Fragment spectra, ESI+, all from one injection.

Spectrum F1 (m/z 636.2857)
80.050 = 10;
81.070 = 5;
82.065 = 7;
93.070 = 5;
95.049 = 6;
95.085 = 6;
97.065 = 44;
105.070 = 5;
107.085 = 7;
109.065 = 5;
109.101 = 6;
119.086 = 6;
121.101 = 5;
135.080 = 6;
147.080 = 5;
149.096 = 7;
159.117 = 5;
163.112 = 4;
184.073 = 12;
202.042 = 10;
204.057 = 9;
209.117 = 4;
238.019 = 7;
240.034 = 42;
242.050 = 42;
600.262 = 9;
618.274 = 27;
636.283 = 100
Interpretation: Formula C32H47NO8P2 ([M+H]+), rings plus double bonds: 11. No structure assigned. Elutes at 616 s.
Annotated peaks: 80.050 C5H6N+ | 81.070 C6H9+ | 82.065 C5H8N+ | 93.070 C7H9+ | 95.049 C6H7O+ | 95.085 C7H11+ | 97.065 C6H9O+ | 105.070 C8H9+ | 107.085 C8H11+ | 109.065 C7H9O+ | 109.101 C8H13+ | 119.086 C9H11+ | 135.080 C9H11O+ | 147.080 C10H11O+ | 149.096 C10H13O+ | 159.117 C12H15+ | 163.112 C11H15O+ | 184.073 C5H15NO4P+ | 209.117 C12H17O3+ | 600.262 C32H44NO6P2+ (loss of 2 H2O) | 618.274 C32H46NO7P2+ (loss of H2O) | 636.283 C32H48NO8P2+ (precursor)

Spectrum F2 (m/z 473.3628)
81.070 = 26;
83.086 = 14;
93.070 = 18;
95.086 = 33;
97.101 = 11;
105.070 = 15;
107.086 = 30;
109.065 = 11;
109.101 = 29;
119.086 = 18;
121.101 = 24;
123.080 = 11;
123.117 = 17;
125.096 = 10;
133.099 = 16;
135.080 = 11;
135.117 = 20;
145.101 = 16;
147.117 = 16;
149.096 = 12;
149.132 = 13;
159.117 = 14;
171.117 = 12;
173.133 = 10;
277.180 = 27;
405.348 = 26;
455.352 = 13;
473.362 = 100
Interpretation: The ion is C30H49O4+. Confidence 1.00. Elutes at 617 s.
Annotated peaks: 81.070 C6H9+ | 83.086 C6H11+ | 93.070 C7H9+ | 95.086 C7H11+ | 97.101 C7H13+ | 105.070 C8H9+ | 107.086 C8H11+ | 109.065 C7H9O+ | 109.101 C8H13+ | 119.086 C9H11+ | 123.080 C8H11O+ | 123.117 C9H15+ | 125.096 C8H13O+ | 135.080 C9H11O+ | 135.117 C10H15+ | 145.101 C11H13+ | 147.117 C11H15+ | 149.096 C10H13O+ | 149.132 C11H17+ | 159.117 C12H15+ | 171.117 C13H15+ | 173.133 C13H17+ | 277.180 C17H25O3+ | 455.352 C30H47O3+ (loss of H2O) | 473.362 C30H49O4+ (precursor)

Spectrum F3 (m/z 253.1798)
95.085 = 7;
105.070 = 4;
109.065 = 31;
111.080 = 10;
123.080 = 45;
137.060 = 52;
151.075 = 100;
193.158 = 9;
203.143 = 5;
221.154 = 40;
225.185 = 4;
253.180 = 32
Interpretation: The ion is C15H25O3+. Confidence 1.00. Elutes at 619 s.
Annotated peaks: 95.085 C7H11+ | 105.070 C8H9+ | 109.065 C7H9O+ | 111.080 C7H11O+ | 123.080 C8H11O+ | 137.060 C8H9O2+ | 151.075 C9H11O2+ | 193.158 C13H21O+ (loss of C2H4O2) | 203.143 C14H19O+ (loss of CH6O2) | 221.154 C14H21O2+ (loss of CH4O) | 225.185 C14H25O2+ (loss of CO) | 253.180 C15H25O3+ (precursor)

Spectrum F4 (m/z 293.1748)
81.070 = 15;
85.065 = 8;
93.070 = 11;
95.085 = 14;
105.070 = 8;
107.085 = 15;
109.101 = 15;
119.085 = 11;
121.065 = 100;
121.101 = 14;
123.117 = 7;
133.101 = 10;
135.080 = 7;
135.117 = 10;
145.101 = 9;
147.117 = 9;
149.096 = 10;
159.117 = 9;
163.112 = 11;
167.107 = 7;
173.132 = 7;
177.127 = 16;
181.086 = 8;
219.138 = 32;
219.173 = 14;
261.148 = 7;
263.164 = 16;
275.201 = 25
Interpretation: The ion is C17H25O4+. Confidence 0.99. Elutes at 620 s.
Annotated peaks: 81.070 C6H9+ | 85.065 C5H9O+ | 93.070 C7H9+ | 95.085 C7H11+ | 105.070 C8H9+ | 107.085 C8H11+ | 109.101 C8H13+ | 119.085 C9H11+ | 121.065 C8H9O+ | 123.117 C9H15+ | 133.101 C10H13+ | 135.080 C9H11O+ | 135.117 C10H15+ | 145.101 C11H13+ | 147.117 C11H15+ | 149.096 C10H13O+ | 159.117 C12H15+ | 163.112 C11H15O+ | 167.107 C10H15O2+ | 173.132 C13H17+ | 177.127 C12H17O+ | 181.086 C10H13O3+ | 219.138 C14H19O2+ (loss of C3H6O2) | 261.148 C16H21O3+ (loss of CH4O) | 263.164 C16H23O3+ (loss of CH2O)

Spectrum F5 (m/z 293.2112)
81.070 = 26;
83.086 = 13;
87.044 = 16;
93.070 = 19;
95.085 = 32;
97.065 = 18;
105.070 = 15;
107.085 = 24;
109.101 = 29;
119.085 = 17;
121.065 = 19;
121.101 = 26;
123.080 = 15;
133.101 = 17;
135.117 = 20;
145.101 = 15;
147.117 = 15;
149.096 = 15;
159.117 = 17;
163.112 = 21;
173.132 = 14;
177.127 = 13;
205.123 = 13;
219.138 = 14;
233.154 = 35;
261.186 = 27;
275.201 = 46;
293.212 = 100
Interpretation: The ion is C18H29O3+. Confidence 1.00. Elutes at 621 s.
Annotated peaks: 81.070 C6H9+ | 83.086 C6H11+ | 87.044 C4H7O2+ | 93.070 C7H9+ | 95.085 C7H11+ | 97.065 C6H9O+ | 105.070 C8H9+ | 107.085 C8H11+ | 109.101 C8H13+ | 119.085 C9H11+ | 121.065 C8H9O+ | 123.080 C8H11O+ | 133.101 C10H13+ | 135.117 C10H15+ | 145.101 C11H13+ | 147.117 C11H15+ | 149.096 C10H13O+ | 159.117 C12H15+ | 163.112 C11H15O+ | 173.132 C13H17+ | 177.127 C12H17O+ | 205.123 C13H17O2+ (loss of C5H12O) | 219.138 C14H19O2+ (loss of C4H10O) | 233.154 C15H21O2+ (loss of C3H8O) | 261.186 C17H25O2+ (loss of CH4O) | 275.201 C18H27O2+ (loss of H2O) | 293.212 C18H29O3+ (precursor)

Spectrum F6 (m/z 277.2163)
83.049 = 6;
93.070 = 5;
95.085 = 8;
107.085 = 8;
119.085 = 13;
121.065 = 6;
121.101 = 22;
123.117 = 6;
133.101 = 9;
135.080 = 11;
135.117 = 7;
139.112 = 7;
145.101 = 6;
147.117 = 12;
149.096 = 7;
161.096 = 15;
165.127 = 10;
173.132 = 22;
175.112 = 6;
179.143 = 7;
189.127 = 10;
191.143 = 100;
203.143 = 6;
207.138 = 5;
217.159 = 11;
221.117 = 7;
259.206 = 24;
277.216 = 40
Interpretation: The ion is C18H29O2+. Possibly formed in the source. Confidence 1.00. Elutes at 622 s.
Annotated peaks: 83.049 C5H7O+ | 93.070 C7H9+ | 95.085 C7H11+ | 107.085 C8H11+ | 119.085 C9H11+ | 121.065 C8H9O+ | 123.117 C9H15+ | 133.101 C10H13+ | 135.080 C9H11O+ | 135.117 C10H15+ | 139.112 C9H15O+ | 145.101 C11H13+ | 147.117 C11H15+ | 149.096 C10H13O+ | 161.096 C11H13O+ | 165.127 C11H17O+ | 173.132 C13H17+ | 175.112 C12H15O+ | 179.143 C12H19O+ (loss of C6H10O) | 189.127 C13H17O+ (loss of C5H12O) | 191.143 C13H19O+ (loss of C5H10O) | 203.143 C14H19O+ (loss of C4H10O) | 207.138 C13H19O2+ (loss of C5H10) | 217.159 C15H21O+ (loss of C3H8O) | 259.206 C18H27O+ (loss of H2O) | 277.216 C18H29O2+ (precursor)

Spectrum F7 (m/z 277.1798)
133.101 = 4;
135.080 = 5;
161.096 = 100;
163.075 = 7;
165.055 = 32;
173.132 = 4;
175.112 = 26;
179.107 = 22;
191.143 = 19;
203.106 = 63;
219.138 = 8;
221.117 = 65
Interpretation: The ion is C17H25O3+. Confidence 1.00. Elutes at 623 s.
Annotated peaks: 133.101 C10H13+ | 135.080 C9H11O+ | 161.096 C11H13O+ | 163.075 C10H11O2+ | 165.055 C9H9O3+ | 173.132 C13H17+ | 175.112 C12H15O+ | 179.107 C11H15O2+ (loss of C6H10O) | 191.143 C13H19O+ (loss of C4H6O2) | 203.106 C13H15O2+ (loss of C4H10O) | 219.138 C14H19O2+ (loss of C3H6O) | 221.117 C13H17O3+ (loss of C4H8)

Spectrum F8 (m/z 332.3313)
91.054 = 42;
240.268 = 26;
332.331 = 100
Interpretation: Benzyl-dimethyl-tetradecylammonium, CCCCCCCCCCCCCC[N+](C)(C)Cc1ccccc1 or a close isomer (C23H42N, [M]+). Likely class: Benzene and substituted derivatives. Confidence 0.99. Elutes at 630 s.
Structure candidates for C23H42N [M]+, most likely first: Benzyl-dimethyl-tetradecylammonium, CCCCCCCCCCCCCC[N+](C)(C)Cc1ccccc1: 99% | not listed: 1%
Annotated peaks: 91.054 C7H7+ | 240.268 C16H34N+ (loss of C7H8) | 332.331 C23H42N+ (precursor)

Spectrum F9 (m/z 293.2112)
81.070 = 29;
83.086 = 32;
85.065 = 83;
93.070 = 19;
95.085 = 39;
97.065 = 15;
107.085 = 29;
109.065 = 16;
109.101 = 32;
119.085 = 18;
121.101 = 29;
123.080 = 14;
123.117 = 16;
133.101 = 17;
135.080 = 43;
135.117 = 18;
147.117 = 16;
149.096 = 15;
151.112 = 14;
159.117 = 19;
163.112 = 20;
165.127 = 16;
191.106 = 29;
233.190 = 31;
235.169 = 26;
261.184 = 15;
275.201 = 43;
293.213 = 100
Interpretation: Level 3: related to the [M+H-H2O]+ ion of 5-hydroxyculmorin, CC1(C)C(O)CCC2(C)C3C(O)CC2(C)C(O)C31, with +C3H4O (+56.0262 Da). Ion formula C18H29O3+. Treat the relationship as a lead only. Elutes at 635 s.
Annotated peaks: 81.070 C6H9+ | 83.086 C6H11+ | 85.065 C5H9O+ | 93.070 C7H9+ | 95.085 C7H11+ | 97.065 C6H9O+ | 107.085 C8H11+ | 109.065 C7H9O+ | 109.101 C8H13+ | 119.085 C9H11+ | 123.080 C8H11O+ | 123.117 C9H15+ | 133.101 C10H13+ | 135.080 C9H11O+ | 135.117 C10H15+ | 147.117 C11H15+ | 149.096 C10H13O+ | 151.112 C10H15O+ | 159.117 C12H15+ | 163.112 C11H15O+ | 165.127 C11H17O+ | 191.106 C12H15O2+ | 233.190 C16H25O+ (loss of C2H4O2) | 275.201 C18H27O2+ (loss of H2O) | 293.213 C18H29O3+ (precursor)

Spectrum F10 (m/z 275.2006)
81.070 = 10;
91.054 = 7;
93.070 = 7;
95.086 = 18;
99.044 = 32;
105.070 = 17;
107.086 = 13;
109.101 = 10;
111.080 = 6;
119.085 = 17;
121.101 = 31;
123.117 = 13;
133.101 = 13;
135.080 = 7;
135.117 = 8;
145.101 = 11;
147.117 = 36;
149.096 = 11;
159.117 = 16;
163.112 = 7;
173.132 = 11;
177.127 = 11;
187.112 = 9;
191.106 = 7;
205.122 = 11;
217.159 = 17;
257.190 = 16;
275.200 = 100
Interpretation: The ion is C18H27O2+. Confidence 1.00. Elutes at 637 s.
Annotated peaks: 81.070 C6H9+ | 91.054 C7H7+ | 93.070 C7H9+ | 95.086 C7H11+ | 99.044 C5H7O2+ | 105.070 C8H9+ | 107.086 C8H11+ | 109.101 C8H13+ | 111.080 C7H11O+ | 119.085 C9H11+ | 123.117 C9H15+ | 133.101 C10H13+ | 135.080 C9H11O+ | 135.117 C10H15+ | 145.101 C11H13+ | 147.117 C11H15+ | 149.096 C10H13O+ | 159.117 C12H15+ | 163.112 C11H15O+ | 173.132 C13H17+ | 177.127 C12H17O+ (loss of C6H10O) | 187.112 C13H15O+ (loss of C5H12O) | 191.106 C12H15O2+ (loss of C6H12) | 205.122 C13H17O2+ (loss of C5H10) | 217.159 C15H21O+ (loss of C3H6O) | 257.190 C18H25O+ (loss of H2O) | 275.200 C18H27O2+ (precursor)

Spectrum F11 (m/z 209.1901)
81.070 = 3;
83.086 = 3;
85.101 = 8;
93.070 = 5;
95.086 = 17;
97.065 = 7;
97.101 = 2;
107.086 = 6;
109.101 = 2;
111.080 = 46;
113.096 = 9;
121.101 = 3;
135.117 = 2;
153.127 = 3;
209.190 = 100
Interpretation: The ion is C14H25O+. Confidence 1.00. Elutes at 644 s.
Annotated peaks: 81.070 C6H9+ | 83.086 C6H11+ | 85.101 C6H13+ | 93.070 C7H9+ | 95.086 C7H11+ | 97.065 C6H9O+ | 97.101 C7H13+ | 107.086 C8H11+ | 109.101 C8H13+ | 111.080 C7H11O+ (loss of C7H14) | 113.096 C7H13O+ (loss of C7H12) | 135.117 C10H15+ (loss of C4H10O) | 153.127 C10H17O+ (loss of C4H8) | 209.190 C14H25O+ (precursor)

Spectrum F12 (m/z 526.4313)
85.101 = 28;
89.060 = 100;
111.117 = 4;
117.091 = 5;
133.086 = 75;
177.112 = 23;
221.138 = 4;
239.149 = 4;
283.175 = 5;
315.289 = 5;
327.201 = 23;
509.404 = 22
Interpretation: Likely formula C27H56O8 ([M+NH4]+, ion C27H60NO8+). Confidence 0.96. Elutes at 651 s.
Structure candidates for C27H56O8 [M+NH4]+, most likely first: CCCCCCCCCCCCCOCCOCCOCCOCCOCCOCCOCCO: 19% | CCCCCCCCCCCC(C)OCCOCCOCCOCCOCCOCCOCCO (in silico): 10% | not listed: 71%
Annotated peaks: 85.101 C6H13+ | 111.117 C8H15+ | 117.091 C6H13O2+ | 239.149 C10H23O6+ | 283.175 C12H27O7+ | 327.201 C14H31O8+ | 509.404 C27H57O8+ (loss of NH3)

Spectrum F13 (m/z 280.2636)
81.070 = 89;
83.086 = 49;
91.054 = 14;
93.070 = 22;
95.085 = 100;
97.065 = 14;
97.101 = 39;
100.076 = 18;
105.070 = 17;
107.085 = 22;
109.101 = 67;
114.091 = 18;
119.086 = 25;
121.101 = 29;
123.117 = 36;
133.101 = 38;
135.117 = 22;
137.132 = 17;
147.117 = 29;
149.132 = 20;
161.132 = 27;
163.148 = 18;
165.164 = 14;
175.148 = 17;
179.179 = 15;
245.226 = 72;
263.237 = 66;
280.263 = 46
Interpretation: The ion is C18H34NO+. Confidence 0.99. Elutes at 651 s.
Annotated peaks: 81.070 C6H9+ | 83.086 C6H11+ | 91.054 C7H7+ | 93.070 C7H9+ | 95.085 C7H11+ | 97.065 C6H9O+ | 97.101 C7H13+ | 100.076 C5H10NO+ | 105.070 C8H9+ | 107.085 C8H11+ | 109.101 C8H13+ | 114.091 C6H12NO+ | 119.086 C9H11+ | 123.117 C9H15+ | 133.101 C10H13+ | 135.117 C10H15+ | 137.132 C10H17+ | 147.117 C11H15+ | 149.132 C11H17+ | 163.148 C12H19+ | 165.164 C12H21+ | 179.179 C13H23+ | 245.226 C18H29+ (loss of H2O + NH3) | 263.237 C18H31O+ (loss of NH3) | 280.263 C18H34NO+ (precursor)

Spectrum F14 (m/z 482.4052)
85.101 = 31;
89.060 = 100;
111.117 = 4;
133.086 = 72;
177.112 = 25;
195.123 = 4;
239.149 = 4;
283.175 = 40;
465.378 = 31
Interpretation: Likely formula C25H52O7 ([M+NH4]+, ion C25H56NO7+). Confidence 0.99. Elutes at 652 s.
Structure candidates for C25H52O7 [M+NH4]+, most likely first: CCCCCCCCCCCCCOCCOCCOCCOCCOCCOCCO: 30% | CC(C)CCCCCCCCCCOCCOCCOCCOCCOCCOCCO: 9% | not listed: 61%
Annotated peaks: 85.101 C6H13+ | 111.117 C8H15+ | 195.123 C8H19O5+ | 239.149 C10H23O6+ | 283.175 C12H27O7+ | 465.378 C25H53O7+ (loss of NH3)

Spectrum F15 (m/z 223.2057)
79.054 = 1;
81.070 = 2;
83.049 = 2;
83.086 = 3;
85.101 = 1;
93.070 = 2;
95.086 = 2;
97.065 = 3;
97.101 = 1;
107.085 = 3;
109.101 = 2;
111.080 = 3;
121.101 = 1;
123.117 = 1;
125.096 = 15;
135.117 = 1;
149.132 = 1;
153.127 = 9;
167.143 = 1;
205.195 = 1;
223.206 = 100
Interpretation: The ion is C15H27O+. Confidence 1.00. Elutes at 653 s.
Annotated peaks: 79.054 C6H7+ | 81.070 C6H9+ | 83.049 C5H7O+ | 83.086 C6H11+ | 85.101 C6H13+ | 93.070 C7H9+ | 95.086 C7H11+ | 97.065 C6H9O+ | 97.101 C7H13+ | 107.085 C8H11+ | 109.101 C8H13+ | 111.080 C7H11O+ | 123.117 C9H15+ | 125.096 C8H13O+ (loss of C7H14) | 135.117 C10H15+ (loss of C5H12O) | 149.132 C11H17+ (loss of C4H10O) | 153.127 C10H17O+ (loss of C5H10) | 167.143 C11H19O+ (loss of C4H8) | 205.195 C15H25+ (loss of H2O) | 223.206 C15H27O+ (precursor)

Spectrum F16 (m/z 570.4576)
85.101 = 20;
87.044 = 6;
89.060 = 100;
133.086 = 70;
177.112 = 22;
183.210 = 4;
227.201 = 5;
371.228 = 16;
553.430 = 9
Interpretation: Level 3: related to the [M+NH4]+ ion of Polidocanol, CCCCCCCCCCCCOCCOCCOCCOCCOCCOCCOCCOCCOCCO, with -CH2O (-30.0106 Da). Likely C29H60O9, observed as [M+NH4]+. Treat the relationship as a lead only. Elutes at 658 s.
Annotated peaks: 85.101 C6H13+ | 87.044 C4H7O2+ | 89.060 C4H9O2+ | 133.086 C6H13O3+ | 177.112 C8H17O4+ | 183.210 C13H27+ | 371.228 C16H35O9+ | 553.430 C29H61O9+ (loss of NH3)

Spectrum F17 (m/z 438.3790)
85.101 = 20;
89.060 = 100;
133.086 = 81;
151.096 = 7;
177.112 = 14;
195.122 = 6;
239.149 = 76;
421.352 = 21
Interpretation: Likely formula C23H48O6 ([M+NH4]+, ion C23H52NO6+). Likely class: Organooxygen compounds. Confidence 0.99. Elutes at 659 s.
Structure candidates for C23H48O6 [M+NH4]+, most likely first: 2-[2-[2-[2-(2-tridecoxyethoxy)ethoxy]ethoxy]ethoxy]ethanol, CCCCCCCCCCCCCOCCOCCOCCOCCOCCO: 30% | not listed: 70%
Annotated peaks: 85.101 C6H13+ | 151.096 C6H15O4+ | 195.122 C8H19O5+ | 239.149 C10H23O6+ | 421.352 C23H49O6+ (loss of NH3)

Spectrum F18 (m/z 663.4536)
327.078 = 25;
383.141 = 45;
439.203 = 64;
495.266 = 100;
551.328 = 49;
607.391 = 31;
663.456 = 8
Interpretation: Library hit: Tris(2,4-di-tert-butylphenyl)phosphate; C42H63O4P; [M+H]+; CC(C)(C)c1ccc(OP(=O)(Oc2ccc(C(C)(C)C)cc2C(C)(C)C)Oc2ccc(C(C)(C)C)cc2C(C)(C)C)c(C(C)(C)C)c1. (Organic acids and derivatives > Organic phosphoric acids and derivatives). Elutes at 660 s.
Annotated peaks: 383.141 C22H24O4P+ | 439.203 C26H32O4P+ | 495.266 C30H40O4P+ | 551.328 C34H48O4P+ | 607.391 C38H56O4P+ (loss of C4H8) | 663.456 C42H64O4P+ (precursor)

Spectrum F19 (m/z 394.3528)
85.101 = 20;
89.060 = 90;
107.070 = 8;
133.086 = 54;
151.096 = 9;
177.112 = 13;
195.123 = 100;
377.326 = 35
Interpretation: Likely formula C21H44O5 ([M+NH4]+, ion C21H48NO5+). Confidence 0.96. Elutes at 660 s.
Structure candidates for C21H44O5 [M+NH4]+, most likely first: 2-[2-[2-(2-tridecoxyethoxy)ethoxy]ethoxy]ethanol, CCCCCCCCCCCCCOCCOCCOCCOCCO: 13% | 2-[2-[2-(2-tridecan-7-yloxyethoxy)ethoxy]ethoxy]ethanol, CCCCCCC(CCCCCC)OCCOCCOCCOCCO: 6% | CCCCCCCCCCCC(C)OCCOCCOCCOCCO (in silico): 4% | not listed: 77%
Annotated peaks: 85.101 C6H13+ | 107.070 C4H11O3+ | 151.096 C6H15O4+ | 195.123 C8H19O5+ | 377.326 C21H45O5+ (loss of NH3)

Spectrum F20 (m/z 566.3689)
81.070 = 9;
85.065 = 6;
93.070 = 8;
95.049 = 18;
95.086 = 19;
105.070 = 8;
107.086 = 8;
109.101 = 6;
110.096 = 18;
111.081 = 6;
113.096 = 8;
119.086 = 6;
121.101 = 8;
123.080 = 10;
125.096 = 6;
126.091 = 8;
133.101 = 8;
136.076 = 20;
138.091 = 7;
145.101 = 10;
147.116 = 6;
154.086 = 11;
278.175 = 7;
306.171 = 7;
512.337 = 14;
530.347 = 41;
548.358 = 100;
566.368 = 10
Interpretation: The ion is C31H52NO8+. Confidence 0.99. Elutes at 660 s.
Annotated peaks: 81.070 C6H9+ | 85.065 C5H9O+ | 93.070 C7H9+ | 95.049 C6H7O+ | 95.086 C7H11+ | 105.070 C8H9+ | 107.086 C8H11+ | 109.101 C8H13+ | 110.096 C7H12N+ | 111.081 C7H11O+ | 113.096 C7H13O+ | 119.086 C9H11+ | 123.080 C8H11O+ | 125.096 C8H13O+ | 126.091 C7H12NO+ | 133.101 C10H13+ | 136.076 C8H10NO+ | 138.091 C8H12NO+ | 145.101 C11H13+ | 147.116 C11H15+ | 154.086 C8H12NO2+ | 278.175 C16H24NO3+ | 512.337 C31H46NO5+ (loss of 3 H2O) | 530.347 C31H48NO6+ (loss of 2 H2O) | 548.358 C31H50NO7+ (loss of H2O) | 566.368 C31H52NO8+ (precursor)

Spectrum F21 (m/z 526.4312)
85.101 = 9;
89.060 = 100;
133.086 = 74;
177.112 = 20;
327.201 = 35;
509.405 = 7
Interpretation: Likely formula C27H56O8 ([M+NH4]+, ion C27H60NO8+). Likely class: Organooxygen compounds. Confidence 0.99. Elutes at 662 s.
Structure candidates for C27H56O8 [M+NH4]+, most likely first: CCCCCCCCCCCCCOCCOCCOCCOCCOCCOCCOCCO: 19% | CCCCCCCCCCCC(C)OCCOCCOCCOCCOCCOCCOCCO (in silico): 10% | not listed: 71%
Annotated peaks: 85.101 C6H13+ | 327.201 C14H31O8+ | 509.405 C27H57O8+ (loss of NH3)

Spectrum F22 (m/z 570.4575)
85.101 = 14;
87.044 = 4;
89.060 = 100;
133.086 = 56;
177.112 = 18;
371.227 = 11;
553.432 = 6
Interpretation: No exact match. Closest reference: Polidocanol, CCCCCCCCCCCCOCCOCCOCCOCCOCCOCCOCCOCCOCCO ([M+NH4]+ 600.4681), shifted by -30.0106 (-CH2O). Likely C29H60O9, observed as [M+NH4]+. The scaffold is a hypothesis. Elutes at 665 s.
Annotated peaks: 85.101 C6H13+ | 87.044 C4H7O2+ | 89.060 C4H9O2+ | 133.086 C6H13O3+ | 177.112 C8H17O4+ | 371.227 C16H35O9+ | 553.432 C29H61O9+ (loss of NH3)

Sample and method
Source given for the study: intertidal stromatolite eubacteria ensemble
MS platform: Q Exactive
Method: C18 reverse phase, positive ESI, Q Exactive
Extract: methanol (100%)
Setting: stromatolite barrage pool
Site: S7
Material: pool water (dissolved organic matter)
Data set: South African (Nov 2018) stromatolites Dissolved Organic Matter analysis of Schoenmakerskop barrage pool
